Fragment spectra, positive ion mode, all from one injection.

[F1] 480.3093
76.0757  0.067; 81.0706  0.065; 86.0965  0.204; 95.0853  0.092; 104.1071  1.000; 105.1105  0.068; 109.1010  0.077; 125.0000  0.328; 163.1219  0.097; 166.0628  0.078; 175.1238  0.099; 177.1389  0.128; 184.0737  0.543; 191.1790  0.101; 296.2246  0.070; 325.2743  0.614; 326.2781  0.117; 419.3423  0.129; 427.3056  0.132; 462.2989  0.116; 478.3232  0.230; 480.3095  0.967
Fragments are those of a lysophosphatidylcholine. Mass fits LPC 15:1, C23H46NO7P, as [M+H]+. Retention 9.4 min.
Annotated peaks: 76.0757 C3H10NO+; 81.0706 C6H9+; 86.0965 C5H12N+; 95.0853 C7H11+; 104.1071 C5H14NO+; 109.1010 C8H13+; 125.0000 C2H6O4P+; 166.0628 C5H13NO3P+; 184.0737 C5H15NO4P+; 325.2743 C20H37O3+; 462.2989 C23H45NO6P+ (H2O lost); 480.3095 C23H47NO7P+ (precursor)

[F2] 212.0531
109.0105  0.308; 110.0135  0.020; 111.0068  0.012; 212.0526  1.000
The ion is C13H10NS+. Class: Benzothiazoles. Retention 9.5 min.
Annotated peaks: 109.0105 C6H5S+; 212.0526 C13H10NS+ (precursor)

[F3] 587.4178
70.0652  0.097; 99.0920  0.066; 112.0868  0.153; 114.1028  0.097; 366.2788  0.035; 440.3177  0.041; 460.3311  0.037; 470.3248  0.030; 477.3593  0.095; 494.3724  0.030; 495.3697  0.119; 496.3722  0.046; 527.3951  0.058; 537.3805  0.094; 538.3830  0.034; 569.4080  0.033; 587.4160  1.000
Best formula C31H51FN8O2 as [M+H]+; not identified further. Retention 9.7 min.
Annotated peaks: 70.0652 C4H8N+; 99.0920 C5H11N2+; 112.0868 C5H10N3+; 114.1028 C5H12N3+; 440.3177 C26H39FN5+; 470.3248 C25H40N7O2+; 527.3951 C29H48FN8+ (C2H4O2 lost); 537.3805 C30H46FN8+ (CH6O2 lost); 569.4080 C31H50FN8O+ (H2O lost); 587.4160 C31H52FN8O2+ (precursor)

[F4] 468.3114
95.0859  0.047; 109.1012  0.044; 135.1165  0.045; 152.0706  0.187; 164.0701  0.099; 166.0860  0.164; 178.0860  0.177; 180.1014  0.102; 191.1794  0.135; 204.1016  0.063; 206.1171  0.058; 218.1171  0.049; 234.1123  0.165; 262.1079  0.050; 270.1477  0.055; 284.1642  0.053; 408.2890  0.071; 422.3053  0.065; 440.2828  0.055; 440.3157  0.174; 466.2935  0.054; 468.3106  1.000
The ion is C29H42NO4+. Retention 9.8 min.
Annotated peaks: 95.0859 C7H11+; 109.1012 C8H13+; 135.1165 C10H15+; 152.0706 C8H10NO2+; 164.0701 C9H10NO2+; 166.0860 C9H12NO2+; 178.0860 C10H12NO2+; 180.1014 C10H14NO2+; 204.1016 C12H14NO2+; 206.1171 C12H16NO2+; 218.1171 C13H16NO2+; 234.1123 C13H16NO3+; 262.1079 C14H16NO4+; 270.1477 C17H20NO2+; 284.1642 C18H22NO2+; 408.2890 C27H38NO2+ (C2H4O2 lost); 422.3053 C28H40NO2+ (CH2O2 lost); 440.3157 C28H42NO3+ (CO lost); 468.3106 C29H42NO4+ (precursor)

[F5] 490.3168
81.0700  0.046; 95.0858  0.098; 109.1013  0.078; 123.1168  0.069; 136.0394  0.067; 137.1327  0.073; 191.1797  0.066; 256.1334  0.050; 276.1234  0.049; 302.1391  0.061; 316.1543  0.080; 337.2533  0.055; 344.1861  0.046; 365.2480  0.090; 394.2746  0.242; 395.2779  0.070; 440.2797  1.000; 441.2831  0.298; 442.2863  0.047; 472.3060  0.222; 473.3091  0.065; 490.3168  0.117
The ion is C28H44NO6+. Retention 9.8 min.
Annotated peaks: 81.0700 C6H9+; 95.0858 C7H11+; 109.1013 C8H13+; 123.1168 C9H15+; 136.0394 C7H6NO2+; 137.1327 C10H17+; 256.1334 C16H18NO2+; 276.1234 C15H18NO4+; 302.1391 C17H20NO4+; 316.1543 C18H22NO4+; 337.2533 C24H33O+; 344.1861 C20H26NO4+; 365.2480 C25H33O2+; 394.2746 C26H36NO2+ (C2H8O4 lost); 440.2797 C27H38NO4+ (CH6O2 lost); 472.3060 C28H42NO5+ (H2O lost); 490.3168 C28H44NO6+ (precursor)

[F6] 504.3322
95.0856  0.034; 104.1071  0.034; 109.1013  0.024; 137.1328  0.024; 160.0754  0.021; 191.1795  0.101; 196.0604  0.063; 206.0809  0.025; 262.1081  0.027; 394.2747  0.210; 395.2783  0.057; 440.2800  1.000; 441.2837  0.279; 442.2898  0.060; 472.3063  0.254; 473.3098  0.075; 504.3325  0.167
Likely formula C29H45NO6 ([M+H]+, ion C29H46NO6+). Retention 10.0 min.
Annotated peaks: 196.0604 C9H10NO4+; 394.2747 C26H36NO2+; 440.2800 C27H38NO4+ (C2H8O2 lost); 472.3063 C28H42NO5+ (CH4O lost); 504.3325 C29H46NO6+ (precursor)

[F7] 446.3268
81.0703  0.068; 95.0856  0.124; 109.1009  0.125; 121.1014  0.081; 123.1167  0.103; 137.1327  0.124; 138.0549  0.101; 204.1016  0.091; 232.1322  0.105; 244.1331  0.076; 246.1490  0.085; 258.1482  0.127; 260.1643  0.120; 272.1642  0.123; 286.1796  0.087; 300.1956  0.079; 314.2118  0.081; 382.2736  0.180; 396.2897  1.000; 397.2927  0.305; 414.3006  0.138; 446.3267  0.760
The ion is C27H44NO4+. Retention 10.3 min.
Annotated peaks: 81.0703 C6H9+; 95.0856 C7H11+; 109.1009 C8H13+; 121.1014 C9H13+; 123.1167 C9H15+; 137.1327 C10H17+; 138.0549 C7H8NO2+; 204.1016 C12H14NO2+; 232.1322 C14H18NO2+; 244.1331 C15H18NO2+; 246.1490 C15H20NO2+; 258.1482 C16H20NO2+; 260.1643 C16H22NO2+; 272.1642 C17H22NO2+; 286.1796 C18H24NO2+; 300.1956 C19H26NO2+; 314.2118 C20H28NO2+; 382.2736 C25H36NO2+ (C2H8O2 lost); 396.2897 C26H38NO2+ (CH6O2 lost); 414.3006 C26H40NO3+ (CH4O lost); 446.3267 C27H44NO4+ (precursor)

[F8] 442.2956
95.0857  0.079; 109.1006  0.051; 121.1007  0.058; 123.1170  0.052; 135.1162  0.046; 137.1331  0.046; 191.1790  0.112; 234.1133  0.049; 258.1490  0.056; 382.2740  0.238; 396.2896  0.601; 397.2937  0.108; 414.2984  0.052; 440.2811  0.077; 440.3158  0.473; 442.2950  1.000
Likely formula C27H39NO4 ([M+H]+, ion C27H40NO4+). Retention 10.3 min.
Annotated peaks: 95.0857 C7H11+; 109.1006 C8H13+; 121.1007 C9H13+; 123.1170 C9H15+; 135.1162 C10H15+; 137.1331 C10H17+; 258.1490 C16H20NO2+; 382.2740 C25H36NO2+ (C2H4O2 lost); 396.2896 C26H38NO2+ (CH2O2 lost); 414.2984 C26H40NO3+ (CO lost); 442.2950 C27H40NO4+ (precursor)

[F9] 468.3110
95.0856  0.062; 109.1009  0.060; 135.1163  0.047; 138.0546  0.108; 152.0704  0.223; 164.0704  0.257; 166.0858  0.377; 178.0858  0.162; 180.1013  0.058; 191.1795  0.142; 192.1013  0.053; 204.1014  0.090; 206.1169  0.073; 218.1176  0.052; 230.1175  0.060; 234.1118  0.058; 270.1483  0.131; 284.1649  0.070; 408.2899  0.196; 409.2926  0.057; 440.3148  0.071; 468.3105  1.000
The ion is C29H42NO4+. Class: Prenol lipids. Retention 10.4 min.
Annotated peaks: 95.0856 C7H11+; 109.1009 C8H13+; 135.1163 C10H15+; 138.0546 C7H8NO2+; 152.0704 C8H10NO2+; 164.0704 C9H10NO2+; 166.0858 C9H12NO2+; 178.0858 C10H12NO2+; 180.1013 C10H14NO2+; 192.1013 C11H14NO2+; 204.1014 C12H14NO2+; 206.1169 C12H16NO2+; 218.1176 C13H16NO2+; 230.1175 C14H16NO2+; 234.1118 C13H16NO3+; 270.1483 C17H20NO2+; 284.1649 C18H22NO2+; 408.2899 C27H38NO2+ (C2H4O2 lost); 440.3148 C28H42NO3+ (CO lost); 468.3105 C29H42NO4+ (precursor)

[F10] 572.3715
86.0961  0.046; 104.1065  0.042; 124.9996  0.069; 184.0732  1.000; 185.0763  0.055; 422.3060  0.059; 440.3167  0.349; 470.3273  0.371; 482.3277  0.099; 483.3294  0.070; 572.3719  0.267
Fragments are those of a lysophosphatidylcholine. Mass fits LPC 22:4, C30H54NO7P, as [M+H]+. Retention 10.5 min.
Annotated peaks: 86.0961 C5H12N+; 104.1065 C5H14NO+; 124.9996 C2H6O4P+; 184.0732 C5H15NO4P+; 422.3060 C28H40NO2+; 440.3167 C28H42NO3+; 470.3273 C29H44NO4+; 482.3277 C30H44NO4+ (H11O3P lost); 572.3719 C30H55NO7P+ (precursor)

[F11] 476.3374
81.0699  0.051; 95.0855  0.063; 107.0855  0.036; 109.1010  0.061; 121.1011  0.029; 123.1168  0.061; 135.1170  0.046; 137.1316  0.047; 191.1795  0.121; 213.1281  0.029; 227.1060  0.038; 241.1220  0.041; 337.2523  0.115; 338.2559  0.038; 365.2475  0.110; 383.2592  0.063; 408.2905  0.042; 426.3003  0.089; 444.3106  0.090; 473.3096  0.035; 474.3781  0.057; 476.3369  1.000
The ion is C28H46NO5+. Retention 10.5 min.
Annotated peaks: 81.0699 C6H9+; 95.0855 C7H11+; 107.0855 C8H11+; 109.1010 C8H13+; 121.1011 C9H13+; 123.1168 C9H15+; 135.1170 C10H15+; 137.1316 C10H17+; 227.1060 C15H15O2+; 241.1220 C16H17O2+; 365.2475 C25H33O2+; 383.2592 C25H35O3+ (C3H11NO2 lost); 408.2905 C27H38NO2+ (CH8O3 lost); 426.3003 C27H40NO3+ (CH6O2 lost); 444.3106 C27H42NO4+ (CH4O lost); 476.3369 C28H46NO5+ (precursor)

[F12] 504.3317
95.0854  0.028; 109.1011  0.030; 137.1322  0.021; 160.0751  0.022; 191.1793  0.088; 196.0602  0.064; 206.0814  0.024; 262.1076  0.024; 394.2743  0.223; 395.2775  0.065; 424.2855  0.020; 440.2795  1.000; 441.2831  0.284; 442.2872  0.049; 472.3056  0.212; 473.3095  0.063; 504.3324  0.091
Likely formula C29H45NO6 ([M+H]+, ion C29H46NO6+). Retention 10.7 min.
Annotated peaks: 196.0602 C9H10NO4+; 394.2743 C26H36NO2+; 440.2795 C27H38NO4+ (C2H8O2 lost); 472.3056 C28H42NO5+ (CH4O lost); 504.3324 C29H46NO6+ (precursor)

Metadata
Source: Hyrtios (sponge)
Study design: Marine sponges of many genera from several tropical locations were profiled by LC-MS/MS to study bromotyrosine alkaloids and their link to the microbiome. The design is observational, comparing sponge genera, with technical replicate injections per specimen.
Extract: dichloromethane-methanol (1:1)
Setting: Solomon Islands
Method: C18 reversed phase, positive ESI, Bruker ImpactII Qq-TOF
Material: frozen sponge tissue
Dataset: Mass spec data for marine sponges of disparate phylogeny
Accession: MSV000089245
